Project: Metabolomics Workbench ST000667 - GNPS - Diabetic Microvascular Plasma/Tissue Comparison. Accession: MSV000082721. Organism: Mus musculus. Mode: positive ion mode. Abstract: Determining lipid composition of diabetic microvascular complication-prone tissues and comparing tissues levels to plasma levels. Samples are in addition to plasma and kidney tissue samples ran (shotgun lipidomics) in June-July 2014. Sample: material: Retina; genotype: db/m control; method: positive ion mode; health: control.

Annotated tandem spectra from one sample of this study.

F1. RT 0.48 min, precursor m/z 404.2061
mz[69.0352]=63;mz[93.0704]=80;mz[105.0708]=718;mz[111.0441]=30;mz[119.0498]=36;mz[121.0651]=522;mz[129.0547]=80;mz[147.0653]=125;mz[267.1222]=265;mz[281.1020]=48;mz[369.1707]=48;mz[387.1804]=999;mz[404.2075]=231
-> The ion is C22H30NO6+. Estimated probability 1.00.
Peak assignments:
  93.0704: C7H9+
  105.0708: C8H9+
  121.0651: C8H9O+
  129.0547: C6H9O3+
  147.0653: C6H11O4+
  267.1222: C14H19O5+
  281.1020: C14H17O6+
  369.1707: C22H25O5+ (loss of H2O + NH3)
  387.1804: C22H27O6+ (loss of NH3)
  404.2075: C22H30NO6+ (precursor)

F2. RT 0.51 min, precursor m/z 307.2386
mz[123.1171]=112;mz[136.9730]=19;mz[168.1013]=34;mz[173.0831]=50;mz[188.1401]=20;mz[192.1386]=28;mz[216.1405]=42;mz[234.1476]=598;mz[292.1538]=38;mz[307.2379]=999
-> No confident match or formula.

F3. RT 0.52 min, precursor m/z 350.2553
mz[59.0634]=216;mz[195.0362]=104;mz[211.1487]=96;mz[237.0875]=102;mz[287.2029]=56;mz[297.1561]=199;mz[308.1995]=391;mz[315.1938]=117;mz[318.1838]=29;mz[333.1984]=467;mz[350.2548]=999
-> Unassigned.

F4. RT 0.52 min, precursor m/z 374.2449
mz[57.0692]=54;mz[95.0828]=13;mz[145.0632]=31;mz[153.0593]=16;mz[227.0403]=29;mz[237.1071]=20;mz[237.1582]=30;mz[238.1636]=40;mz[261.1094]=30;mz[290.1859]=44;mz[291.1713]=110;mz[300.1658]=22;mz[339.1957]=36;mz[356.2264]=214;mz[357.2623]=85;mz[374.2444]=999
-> Not annotated.

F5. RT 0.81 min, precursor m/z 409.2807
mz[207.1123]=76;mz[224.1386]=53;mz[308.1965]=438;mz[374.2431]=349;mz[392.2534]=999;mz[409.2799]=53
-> Best ion formula, uncertain: C21H37N4O4+. Estimated probability 0.89.
Peak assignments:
  207.1123: C11H15N2O2+
  224.1386: C11H18N3O2+
  308.1965: C16H26N3O3+
  374.2431: C21H32N3O3+ (loss of H2O + NH3)
  392.2534: C21H34N3O4+ (loss of NH3)
  409.2799: C21H37N4O4+ (precursor)
Ranked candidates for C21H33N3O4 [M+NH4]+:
  CC(C)(C)C(=O)Nc1cc(NC(=O)C(C)(C)C)c(O)c(NC(=O)C(C)(C)C)c1 (in silico) 17%
  not listed 83%

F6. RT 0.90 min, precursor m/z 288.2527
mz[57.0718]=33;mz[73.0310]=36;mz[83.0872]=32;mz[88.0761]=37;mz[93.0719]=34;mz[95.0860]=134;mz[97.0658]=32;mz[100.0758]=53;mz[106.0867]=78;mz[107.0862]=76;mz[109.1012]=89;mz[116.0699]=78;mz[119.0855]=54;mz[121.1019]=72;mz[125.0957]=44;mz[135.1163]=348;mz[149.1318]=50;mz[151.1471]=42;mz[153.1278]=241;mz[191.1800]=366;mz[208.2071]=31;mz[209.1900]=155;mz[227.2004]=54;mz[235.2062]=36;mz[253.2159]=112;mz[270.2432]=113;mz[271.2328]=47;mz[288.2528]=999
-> The ion is C16H34NO3+. Estimated probability 0.95.
Peak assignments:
  95.0860: C7H11+
  97.0658: C6H9O+
  107.0862: C8H11+
  109.1012: C8H13+
  119.0855: C9H11+
  121.1019: C9H13+
  125.0957: C8H13O+
  135.1163: C10H15+
  149.1318: C11H17+
  153.1278: C10H17O+
  191.1800: C14H23+ (loss of C2H11NO3)
  208.2071: C14H26N+ (loss of C2H8O3)
  209.1900: C14H25O+ (loss of C2H9NO2)
  227.2004: C14H27O2+ (loss of C2H7NO)
  235.2062: C16H27O+ (loss of 2 H2O + NH3)
  253.2159: C16H29O2+ (loss of H2O + NH3)
  270.2432: C16H32NO2+ (loss of H2O)
  288.2528: C16H34NO3+ (precursor)

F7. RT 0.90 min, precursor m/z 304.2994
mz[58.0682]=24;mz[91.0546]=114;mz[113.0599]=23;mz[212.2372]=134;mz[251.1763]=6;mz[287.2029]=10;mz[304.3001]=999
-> Benzododecinium, CCCCCCCCCCCC[N+](C)(C)Cc1ccccc1 or a close isomer (C21H38N, [M]+). Class: Benzene and substituted derivatives. Estimated probability 0.96.
Peak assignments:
  91.0546: C7H7+
  212.2372: C14H30N+ (loss of C7H8)
  304.3001: C21H38N+ (precursor)
Ranked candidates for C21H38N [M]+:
  Benzododecinium, CCCCCCCCCCCC[N+](C)(C)Cc1ccccc1 96%
  not listed 4%

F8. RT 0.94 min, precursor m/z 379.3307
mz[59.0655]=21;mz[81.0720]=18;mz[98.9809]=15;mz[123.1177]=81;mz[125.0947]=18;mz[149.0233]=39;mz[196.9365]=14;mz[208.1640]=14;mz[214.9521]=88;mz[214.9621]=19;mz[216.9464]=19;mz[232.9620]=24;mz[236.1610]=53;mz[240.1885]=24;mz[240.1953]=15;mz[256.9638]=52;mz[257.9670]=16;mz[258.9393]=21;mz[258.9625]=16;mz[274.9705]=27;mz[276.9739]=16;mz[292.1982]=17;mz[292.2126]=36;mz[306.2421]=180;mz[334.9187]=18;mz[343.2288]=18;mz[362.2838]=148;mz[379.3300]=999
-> Unknown.

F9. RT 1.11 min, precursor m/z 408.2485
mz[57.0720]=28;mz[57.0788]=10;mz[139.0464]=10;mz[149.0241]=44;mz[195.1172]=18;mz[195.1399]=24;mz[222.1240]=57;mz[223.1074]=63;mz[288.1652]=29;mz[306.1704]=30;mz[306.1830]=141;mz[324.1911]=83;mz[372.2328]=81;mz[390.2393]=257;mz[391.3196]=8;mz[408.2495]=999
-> Best ion formula, uncertain: C21H34N3O5+. Estimated probability 0.83.
Peak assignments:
  149.0241: C8H5O3+
  195.1172: C15H15+
  222.1240: C11H16N3O2+
  223.1074: C11H15N2O3+
  306.1704: C17H24NO4+
  324.1911: C16H26N3O4+ (loss of C5H8O)
  390.2393: C21H32N3O4+ (loss of H2O)
  408.2495: C21H34N3O5+ (precursor)

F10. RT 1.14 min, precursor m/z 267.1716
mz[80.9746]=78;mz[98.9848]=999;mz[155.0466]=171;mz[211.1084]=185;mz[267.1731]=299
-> Tributyl phosphate, CCCCOP(=O)(OCCCC)OCCCC; C12H27O4P, [M+H]+. No standard was run. Class: Organic phosphoric acids and derivatives. Estimated probability 0.92.
Peak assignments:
  80.9746: H2O3P+
  98.9848: H4O4P+
  155.0466: C4H12O4P+
  267.1731: C12H28O4P+ (precursor)
Ranked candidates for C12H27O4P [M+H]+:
  Tributyl phosphate, CCCCOP(=O)(OCCCC)OCCCC 92%
  not listed 8%

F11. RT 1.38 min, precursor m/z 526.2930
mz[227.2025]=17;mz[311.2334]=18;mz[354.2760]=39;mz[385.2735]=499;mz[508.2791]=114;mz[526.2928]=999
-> Fragments are those of a lysophosphatidylethanolamine. Mass fits LPE 22:6, C27H44NO7P, as [M+H]+.
Peak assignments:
  385.2735: C25H37O3+
  526.2928: C27H45NO7P+ (precursor)

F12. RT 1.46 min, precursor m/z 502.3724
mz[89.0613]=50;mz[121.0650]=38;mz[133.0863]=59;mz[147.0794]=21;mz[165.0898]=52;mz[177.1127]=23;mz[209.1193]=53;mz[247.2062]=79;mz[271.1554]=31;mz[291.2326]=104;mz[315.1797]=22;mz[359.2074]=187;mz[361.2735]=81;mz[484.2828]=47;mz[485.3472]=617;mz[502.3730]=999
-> Ion C27H52NO7+, likely [M+NH4]+ of C27H48O7; structure open. Class: Benzene and substituted derivatives. Estimated probability 0.90.
Peak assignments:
  121.0650: C8H9O+
  247.2062: C17H27O+
  271.1554: C14H23O5+
  359.2074: C18H31O7+
  485.3472: C27H49O7+ (loss of NH3)
  502.3730: C27H52NO7+ (precursor)
Ranked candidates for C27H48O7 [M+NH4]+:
  CCCCCCC(C)(C)c1ccc(OCCOCCOCCOCCOCCOCCO)cc1 13%
  CCCCCCCCCc1ccc(OCCOCCOCCOCCOCCOCCO)cc1 12%
  not listed 75%

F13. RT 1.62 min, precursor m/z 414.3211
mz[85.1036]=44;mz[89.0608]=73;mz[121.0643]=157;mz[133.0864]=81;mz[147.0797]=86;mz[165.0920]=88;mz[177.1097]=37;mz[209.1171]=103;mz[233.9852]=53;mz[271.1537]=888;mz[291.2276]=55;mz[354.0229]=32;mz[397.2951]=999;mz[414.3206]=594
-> Ion C23H44NO5+, likely [M+NH4]+ of C23H40O5; structure open. Estimated probability 0.93.
Peak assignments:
  121.0643: C8H9O+
  147.0797: C10H11O+
  165.0920: C10H13O2+
  209.1171: C12H17O3+
  271.1537: C14H23O5+
  397.2951: C23H41O5+ (loss of NH3)
  414.3206: C23H44NO5+ (precursor)
Ranked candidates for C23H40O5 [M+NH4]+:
  CCCCCCC(C)(C)c1ccc(OCCOCCOCCOCCO)cc1 30%
  not listed 70%

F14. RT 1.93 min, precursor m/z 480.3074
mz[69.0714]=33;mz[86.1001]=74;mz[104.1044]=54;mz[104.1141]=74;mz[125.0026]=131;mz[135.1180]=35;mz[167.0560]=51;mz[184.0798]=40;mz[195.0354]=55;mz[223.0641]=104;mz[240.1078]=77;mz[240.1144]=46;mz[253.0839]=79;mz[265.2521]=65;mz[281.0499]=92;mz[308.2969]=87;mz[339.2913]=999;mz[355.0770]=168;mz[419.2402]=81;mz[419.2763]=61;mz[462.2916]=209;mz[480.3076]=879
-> LPE 18:1, C23H46NO7P, [M+H]+; lysophosphatidylethanolamine by its class-specific fragments. The chain is known only by its carbons and double bonds.
Peak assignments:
  253.0839: C9H18O6P+
  265.2521: C18H33O+
  339.2913: C21H39O3+
  480.3076: C23H47NO7P+ (precursor)

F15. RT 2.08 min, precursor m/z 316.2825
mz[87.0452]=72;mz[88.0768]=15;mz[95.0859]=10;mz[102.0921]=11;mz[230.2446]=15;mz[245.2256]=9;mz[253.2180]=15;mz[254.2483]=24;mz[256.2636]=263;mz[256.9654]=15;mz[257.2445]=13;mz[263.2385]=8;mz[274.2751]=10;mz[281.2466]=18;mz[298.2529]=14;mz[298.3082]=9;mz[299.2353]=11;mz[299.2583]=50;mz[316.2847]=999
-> The ion is C18H38NO3+. Estimated probability 1.00.
Peak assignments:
  102.0921: C5H12NO+
  254.2483: C16H32NO+ (loss of C2H6O2)
  256.2636: C16H34NO+ (loss of C2H4O2)
  281.2466: C18H33O2+ (loss of H2O + NH3)
  299.2583: C18H35O3+ (loss of NH3)
  316.2847: C18H38NO3+ (precursor)
Ranked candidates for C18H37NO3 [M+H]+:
  2-[dodecyl(2-hydroxyethyl)amino]ethyl acetate, CCCCCCCCCCCCN(CCO)CCOC(C)=O 26%
  not listed 74%

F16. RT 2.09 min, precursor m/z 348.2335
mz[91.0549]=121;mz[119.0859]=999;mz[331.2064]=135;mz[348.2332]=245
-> Ion C24H30NO+, likely [M+NH4]+ of C24H26O; structure open. Estimated probability 0.90.
Peak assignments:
  91.0549: C7H7+
  119.0859: C9H11+
  331.2064: C24H27O+ (loss of NH3)
  348.2332: C24H30NO+ (precursor)
Ranked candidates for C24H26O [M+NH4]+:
  2,4-Bis(1-methyl-1-phenylethyl)phenol, CC(C)(c1ccccc1)c1ccc(O)c(C(C)(C)c2ccccc2)c1 18%
  3,5-bis(2-phenylpropan-2-yl)phenol, CC(C)(c1ccccc1)c1cc(O)cc(C(C)(C)c2ccccc2)c1 3%
  not listed 79%

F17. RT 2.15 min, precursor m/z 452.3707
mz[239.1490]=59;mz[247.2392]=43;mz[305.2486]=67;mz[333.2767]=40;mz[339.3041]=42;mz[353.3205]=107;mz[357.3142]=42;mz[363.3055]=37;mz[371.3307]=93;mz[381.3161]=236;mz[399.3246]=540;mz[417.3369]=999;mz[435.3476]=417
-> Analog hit: cholestan-6-oxo-3,5-diol (LMST01010126) | CC(C)CCCC(C)C1CCC2C3CC(=O)C4(O)CC(O)CCC4(C)C3CCC12C | [M+NH4]+ | delta +15.9949 | +O. Ion C27H50NO4+, neutral C27H46O4. The scaffold is a hypothesis.
Peak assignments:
  371.3307: C26H43O+ (loss of CH7NO3)
  381.3161: C27H41O+ (loss of H9NO3)
  399.3246: C27H43O2+ (loss of 2 H2O + NH3)
  417.3369: C27H45O3+ (loss of H2O + NH3)
  435.3476: C27H47O4+ (loss of NH3)

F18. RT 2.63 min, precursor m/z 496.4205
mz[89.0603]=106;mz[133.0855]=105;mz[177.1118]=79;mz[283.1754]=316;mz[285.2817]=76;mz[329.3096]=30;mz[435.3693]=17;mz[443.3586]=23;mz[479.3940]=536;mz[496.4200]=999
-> Ion C26H58NO7+, likely [M+NH4]+ of C26H54O7; structure open. Class: Organooxygen compounds. Estimated probability 0.99.
Peak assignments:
  283.1754: C12H27O7+
  479.3940: C26H55O7+ (loss of NH3)
  496.4200: C26H58NO7+ (precursor)
Ranked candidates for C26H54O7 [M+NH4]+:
  3,6,9,12,15,18-Hexaoxadotriacontan-1-ol, CCCCCCCCCCCCCCOCCOCCOCCOCCOCCOCCO 59%
  not listed 41%

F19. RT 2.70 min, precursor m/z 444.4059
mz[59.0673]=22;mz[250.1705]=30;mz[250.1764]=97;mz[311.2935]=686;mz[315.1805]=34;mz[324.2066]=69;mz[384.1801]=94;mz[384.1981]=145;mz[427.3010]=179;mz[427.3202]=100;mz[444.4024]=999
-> No annotation.

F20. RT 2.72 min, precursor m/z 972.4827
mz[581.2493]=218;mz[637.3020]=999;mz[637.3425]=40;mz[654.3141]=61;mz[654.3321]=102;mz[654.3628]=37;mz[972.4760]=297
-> No confident match or formula.

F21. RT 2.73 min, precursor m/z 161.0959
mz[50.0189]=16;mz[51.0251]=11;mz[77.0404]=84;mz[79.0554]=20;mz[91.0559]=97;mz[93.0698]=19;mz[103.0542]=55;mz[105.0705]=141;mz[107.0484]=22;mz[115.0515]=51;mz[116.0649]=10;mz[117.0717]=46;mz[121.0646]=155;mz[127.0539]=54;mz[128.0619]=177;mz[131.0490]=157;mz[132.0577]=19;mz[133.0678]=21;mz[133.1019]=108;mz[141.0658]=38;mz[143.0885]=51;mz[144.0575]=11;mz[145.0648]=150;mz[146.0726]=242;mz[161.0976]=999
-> The ion is C11H13O+. Estimated probability 1.00.
Peak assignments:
  93.0698: C7H9+ (loss of C4H4O)
  103.0542: C8H7+ (loss of C3H6O)
  105.0705: C8H9+ (loss of C3H4O)
  107.0484: C7H7O+ (loss of C4H6)
  121.0646: C8H9O+ (loss of C3H4)
  127.0539: C10H7+ (loss of CH6O)
  128.0619: C10H8+•
  131.0490: C9H7O+ (loss of C2H6)
  133.1019: C10H13+ (loss of CO)
  145.0648: C10H9O+ (loss of CH4)
  146.0726: C10H10O+•
  161.0976: C11H13O+ (precursor)
Ranked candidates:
  2,8-dimethyl-3,4-dihydro-2H-chromen-4-ol, Cc1cccc2c1OC(C)CC2O as [M+H-H2O]+ 4%
  2,6-dimethyl-2H-chromene, Cc1ccc2c(c1)C=CC(C)O2 as [M+H]+ 3%
  2,7-dimethyl-2H-chromene, Cc1ccc2c(c1)OC(C)C=C2 as [M+H]+ 3%
  Cc1ccc2c(c1)C(O)C(C)CO2 as [M+H-H2O]+ (in silico) 3%
  not listed 87%

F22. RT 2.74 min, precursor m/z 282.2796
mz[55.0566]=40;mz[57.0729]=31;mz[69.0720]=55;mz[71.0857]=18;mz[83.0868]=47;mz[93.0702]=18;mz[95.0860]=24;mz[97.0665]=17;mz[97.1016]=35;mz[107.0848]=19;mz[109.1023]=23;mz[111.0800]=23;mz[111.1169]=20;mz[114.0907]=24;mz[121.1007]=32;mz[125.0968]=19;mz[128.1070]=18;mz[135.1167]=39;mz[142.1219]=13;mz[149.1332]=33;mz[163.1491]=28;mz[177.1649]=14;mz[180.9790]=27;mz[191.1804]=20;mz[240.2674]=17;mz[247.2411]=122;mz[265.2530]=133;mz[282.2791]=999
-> Lipid FA 18:1 amide (C18H35NO, [M+H]+); chains and positions are not fixed. Estimated probability 0.90.
Peak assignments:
  71.0857: C5H11+
  93.0702: C7H9+
  95.0860: C7H11+
  97.1016: C7H13+
  107.0848: C8H11+
  111.0800: C7H11O+
  111.1169: C8H15+
  114.0907: C6H12NO+
  121.1007: C9H13+
  125.0968: C8H13O+
  128.1070: C7H14NO+
  135.1167: C10H15+
  142.1219: C8H16NO+
  149.1332: C11H17+
  247.2411: C18H31+ (loss of H2O + NH3)
  265.2530: C18H33O+ (loss of NH3)
  282.2791: C18H36NO+ (precursor)
